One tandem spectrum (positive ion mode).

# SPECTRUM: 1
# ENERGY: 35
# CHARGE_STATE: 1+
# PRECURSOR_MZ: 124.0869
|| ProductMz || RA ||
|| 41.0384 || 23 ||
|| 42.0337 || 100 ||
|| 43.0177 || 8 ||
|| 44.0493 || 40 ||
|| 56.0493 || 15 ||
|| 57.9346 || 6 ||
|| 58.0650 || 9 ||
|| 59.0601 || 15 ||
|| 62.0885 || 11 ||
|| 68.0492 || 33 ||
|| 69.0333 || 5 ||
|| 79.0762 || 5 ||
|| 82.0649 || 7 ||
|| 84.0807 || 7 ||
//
Ion formula C6H10N3+; adduct and structure open. tR 682 s.
Annotated peaks: m/z 41.0384 C3H5+ loss of C3H5N3; m/z 42.0337 C2H4N+ loss of C4H6N2; m/z 44.0493 C2H6N+ loss of C4H4N2; m/z 56.0493 C3H6N+ loss of C3H4N2; m/z 58.0650 C3H8N+ loss of C3H2N2; m/z 59.0601 C2H7N2+ loss of C4H3N; m/z 68.0492 C4H6N+ loss of C2H4N2; m/z 82.0649 C5H8N+ loss of CH2N2; m/z 84.0807 C5H10N+ loss of CN2

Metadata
Organism or sample type: Homo sapiens
Instrument: Thermo Orbitrap Fusion Lumos Tribrid
Time: day 28 after CAR T infusion
Method: reversed-phase positive
Clinical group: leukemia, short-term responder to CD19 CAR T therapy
Treatment: CD19 CAR T cell therapy
Material: bone marrow serum
Sample metadata: sample source: Bone marrow serum
Project: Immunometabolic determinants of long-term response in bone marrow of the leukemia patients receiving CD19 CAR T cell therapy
